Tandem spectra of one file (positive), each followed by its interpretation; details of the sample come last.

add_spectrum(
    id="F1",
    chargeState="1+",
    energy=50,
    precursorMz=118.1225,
    ions={72.0807: (999, "C4H10N+ loss of C2H6O"), 59.0729: 693, 58.0649: (482, "C3H8N+ loss of C3H8O"), 118.1230: (308, "C6H16NO+ (precursor)"), 55.0541: (241, "C4H7+ loss of C2H9NO"), 100.1115: (107, "C6H14N+ loss of H2O"), 86.0961: (81, "C5H12N+ loss of CH4O"), 46.0649: (79, "C2H8N+ loss of C4H8O"), 48.9438: 76}
)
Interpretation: Ion formula C6H16NO+; adduct and structure open. RT = 10.4 min.
Possible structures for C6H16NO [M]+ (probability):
  2-methylcholine, CC(O)C[N+](C)(C)C, p=0.10
  something else, p=0.90

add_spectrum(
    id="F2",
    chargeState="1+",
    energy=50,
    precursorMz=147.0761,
    ions={84.0442: (999, "C4H6NO+ loss of CH5NO2"), 130.0497: (554, "C5H8NO3+ loss of NH3"), 147.0762: (55, "C5H11N2O3+ (precursor)"), 101.0707: (44, "C4H9N2O+ loss of CH2O2"), 56.0494: (37, "C3H6N+ loss of C2H5NO3")}
)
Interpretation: Level 2: Glutamine | C5H10N2O3 | [M+H]+ | OC(=O)C(N)CCC(=N)O No standard was run, so an isomer is possible. Belongs to Carboxylic acids and derivatives. RT = 10.0 min

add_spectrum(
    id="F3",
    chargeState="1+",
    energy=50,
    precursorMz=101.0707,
    ions={84.0443: (999, "C4H6NO+ loss of NH3"), 56.0495: (304, "C3H6N+ loss of CH3NO"), 41.0386: (94, "C3H5+ loss of CH4N2O"), 101.0711: (84, "C4H9N2O+ (precursor)"), 40.9556: 61, 77.8710: 53}
)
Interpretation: Ion formula C4H9N2O+; adduct and structure open. RT = 10.0 min

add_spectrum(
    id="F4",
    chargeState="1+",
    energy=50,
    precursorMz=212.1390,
    ions={153.0658: (999, "C7H9N2O2+ loss of C3H9N"), 111.0552: (875, "C5H7N2O+"), 60.0807: (367, "C3H10N+"), 125.0708: (231, "C6H9N2O+ loss of C4H9NO"), 135.0552: (208, "C7H7N2O+ loss of C3H11NO"), 109.0759: (187, "C6H9N2+"), 99.0552: (105, "C4H7N2O+"), 68.0495: (60, "C4H6N+"), 212.1398: (56, "C10H18N3O2+ (precursor)"), 83.0602: (56, "C4H7N2+")}
)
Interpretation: Ion formula C10H18N3O2+; adduct and structure open. RT = 10.0 min

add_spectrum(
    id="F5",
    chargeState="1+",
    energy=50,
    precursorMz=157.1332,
    ions={113.1067: (999, "C6H13N2+ loss of C2H4O"), 70.0651: (809, "C4H8N+ loss of C4H9NO"), 114.0913: (727, "C6H12NO+ loss of C2H5N"), 132.0612: 723}
)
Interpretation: Likely formula C8H16N2O ([M+H]+, ion C8H17N2O+). RT = 10.7 min

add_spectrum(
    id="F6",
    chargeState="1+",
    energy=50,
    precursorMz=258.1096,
    ions={104.1069: (999, "C5H14NO+"), 86.0964: (273, "C5H12N+"), 125.0000: (232, "C2H6O4P+"), 184.0737: (149, "C5H15NO4P+ loss of C3H6O2"), 60.0809: (143, "C3H10N+"), 98.9844: (60, "H4O4P+"), 71.0729: 57}
)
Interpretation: [M+H]+ of Glycero-3-phosphocholine (C8H20NO6P); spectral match. C[N+](C)(C)CCOP(=O)([O-])OCC(O)CO. Class: Glycerophospholipids. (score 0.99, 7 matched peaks). RT = 9.7 min

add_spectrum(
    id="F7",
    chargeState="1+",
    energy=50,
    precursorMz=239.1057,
    ions={239.1058: (999, "C8H19N2O4S+ (precursor)"), 131.1178: (238, "C6H15N2O+"), 88.0755: (135, "C4H10NO+"), 70.0650: (115, "C4H8N+"), 152.0375: (91, "C4H10NO3S+ loss of C4H9NO"), 112.0994: 51, 84.0807: (50, "C5H10N+"), 128.0943: 42, 99.0915: (40, "C5H11N2+"), 192.0558: 27, 143.1179: (27, "C7H15N2O+ loss of CH4O3S"), 97.0759: (23, "C5H9N2+"), 100.0756: (17, "C5H10NO+"), 164.0380: (15, "C5H10NO3S+ loss of C3H9NO"), 221.0949: (14, "C8H17N2O3S+ loss of H2O"), 56.0494: 13, 120.0111: 11, 195.0796: (8, "C6H15N2O3S+ loss of C2H4O"), 237.0906: 8, 113.1074: 7}
)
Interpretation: [M+H]+, C8H18N2O4S, O=S(=O)([O-])CCN1CC[NH+](CCO)CC1, 4-(2-Hydroxyethyl)-1-piperazineethanesulfonic acid [level 2]. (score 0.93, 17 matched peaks). RT = 9.7 min

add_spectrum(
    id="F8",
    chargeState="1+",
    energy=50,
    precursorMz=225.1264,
    ions={58.0650: (999, "C3H8N+"), 168.0693: (560, "C5H14NO3S+ loss of C3H7N"), 225.1277: (286, "C8H21N2O3S+ (precursor)"), 81.9986: 166}
)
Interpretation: Ion formula C8H21N2O3S+; adduct and structure open. RT = 9.9 min.
Possible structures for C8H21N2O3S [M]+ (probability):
  3-aminopropyl-dimethyl-(3-sulfopropyl)azanium, C[N+](C)(CCCN)CCCS(=O)(=O)O, p=0.30
  something else, p=0.70

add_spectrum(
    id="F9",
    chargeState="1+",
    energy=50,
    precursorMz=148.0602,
    ions={84.0443: (999, "C4H6NO+ loss of CH2O2 + H2O"), 102.0548: (210, "C4H8NO2+ loss of CH2O2"), 130.0497: (144, "C5H8NO3+ loss of H2O"), 56.0494: (71, "C3H6N+ loss of C2H4O4"), 148.0604: (48, "C5H10NO4+ (precursor)")}
)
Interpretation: Putatively glutamic acid (C5H9NO4, [M+H]+): NC(CCC(=O)O)C(=O)O. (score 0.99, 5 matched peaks). RT = 11.0 min

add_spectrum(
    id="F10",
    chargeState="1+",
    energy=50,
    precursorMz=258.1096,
    ions={104.1069: (999, "C5H14NO+"), 124.9997: (302, "C2H6O4P+"), 86.0963: (264, "C5H12N+"), 184.0731: (155, "C5H15NO4P+ loss of C3H6O2"), 60.0807: (111, "C3H10N+"), 258.1102: (108, "C8H21NO6P+ (precursor)"), 98.9840: (45, "H4O4P+")}
)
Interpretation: [M+H]+, C8H20NO6P, C[N+](C)(C)CCOP(=O)([O-])OCC(O)CO, Glycero-3-phosphocholine [level 2] Regioisomers cannot be ruled out by MS2. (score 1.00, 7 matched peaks). RT = 10.3 min

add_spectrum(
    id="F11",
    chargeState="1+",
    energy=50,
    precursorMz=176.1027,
    ions={70.0651: (999, "C4H8N+"), 113.0710: (599, "C5H9N2O+ loss of CH5NO2"), 159.0765: (449, "C6H11N2O3+ loss of NH3"), 116.0710: (122, "C5H10NO2+ (piece *CCCC(N)C(=O)O)"), 115.0869: (117, "C5H11N2O+ loss of CH3NO2"), 114.0551: (67, "C5H8NO2+ loss of CH6N2O"), 110.1054: 34, 43.9449: 33}
)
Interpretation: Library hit: Citrulline; C6H13N3O3; [M+H]+; NC(=O)NCCCC(N)C(=O)O. Stereochemistry is not determined. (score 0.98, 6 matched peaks). RT = 10.9 min

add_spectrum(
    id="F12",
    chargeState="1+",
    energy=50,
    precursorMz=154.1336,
    ions={95.0603: (999, "C5H7N2+ loss of C3H9N"), 154.1338: (576, "C8H16N3+ (precursor)"), 60.0807: (215, "C3H10N+ loss of C5H6N2"), 68.0494: (62, "C4H6N+ loss of C4H10N2")}
)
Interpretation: Ion formula C8H16N3+; adduct and structure open. May be an in-source fragment. RT = 10.0 min

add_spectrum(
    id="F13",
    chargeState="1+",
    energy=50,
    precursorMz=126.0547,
    ions={108.0442: (999, "C6H6NO+ loss of H2O"), 126.0553: (319, "C6H8NO2+ (precursor)"), 81.0334: (153, "C5H5O+ loss of CH3NO"), 69.9559: 143, 42.0519: 143, 70.9086: 141, 63.9344: 122}
)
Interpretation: Ion formula C6H8NO2+; adduct and structure open. RT = 10.3 min.
Possible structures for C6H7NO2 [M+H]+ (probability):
  6-(hydroxymethyl)pyridin-3-ol, OCc1ccc(O)cn1, p=0.12
  something else, p=0.88

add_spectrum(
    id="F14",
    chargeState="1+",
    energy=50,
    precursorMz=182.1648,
    ions={139.1234: (999, "C8H15N2+ loss of C2H5N"), 97.0760: (354, "C5H9N2+ loss of C5H11N"), 70.0653: (326, "C4H8N+"), 172.0154: 318, 111.0922: (304, "C6H11N2+ loss of C4H9N"), 136.0908: 289, 153.9346: 261}
)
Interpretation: Ion formula C10H20N3+; adduct and structure open. RT = 10.7 min

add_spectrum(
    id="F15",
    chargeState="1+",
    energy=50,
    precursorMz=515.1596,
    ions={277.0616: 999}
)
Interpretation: Ion formula C16H36KN4O8S2+; adduct and structure open. This ion alone may not settle the call. RT = 9.7 min

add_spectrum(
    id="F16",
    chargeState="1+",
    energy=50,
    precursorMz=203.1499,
    ions={70.0653: (999, "C4H8N+"), 112.1123: (487, "C7H14N+ loss of CH5N3O2"), 88.0869: (446, "C3H10N3+"), 71.0605: (385, "C3H7N2+"), 159.1126: (275, "C7H15N2O2+ loss of CH4N2"), 203.1496: (269, "C8H19N4O2+ (precursor)"), 84.0806: (268, "C5H10N+"), 129.1381: (265, "C7H17N2+ loss of CH2N2O2"), 53.9667: 248}
)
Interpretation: Likely formula C8H18N4O2 ([M+H]+, ion C8H19N4O2+). Likely class: Carboxylic acids and derivatives. RT = 10.9 min

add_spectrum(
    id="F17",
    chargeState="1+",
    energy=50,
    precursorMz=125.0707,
    ions={125.0709: (999, "C6H9N2O+ (precursor)"), 107.0606: (854, "C6H7N2+ loss of H2O"), 97.0761: (460, "C5H9N2+ loss of CO"), 80.0495: (394, "C5H6N+ loss of CH3NO"), 96.0679: 278, 82.9948: 225, 106.9623: 202}
)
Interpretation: Ion formula C6H9N2O+; adduct and structure open. RT = 10.0 min

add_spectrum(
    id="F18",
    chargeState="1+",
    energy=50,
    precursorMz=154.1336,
    ions={95.0603: (999, "C5H7N2+ loss of C3H9N"), 154.1339: (606, "C8H16N3+ (precursor)"), 60.0808: (141, "C3H10N+ loss of C5H6N2"), 68.0493: (43, "C4H6N+ loss of C4H10N2")}
)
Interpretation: Ion formula C8H16N3+; adduct and structure open. May be an in-source fragment. RT = 11.0 min

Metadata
Organism or sample type: Homo sapiens (uninfected)
Mass spectrometer: Thermo Orbitrap Exploris 240
Health: uninfected
Treatment: vehicle (DMSO)
Material: red blood cells
Time: 12 h
Sample: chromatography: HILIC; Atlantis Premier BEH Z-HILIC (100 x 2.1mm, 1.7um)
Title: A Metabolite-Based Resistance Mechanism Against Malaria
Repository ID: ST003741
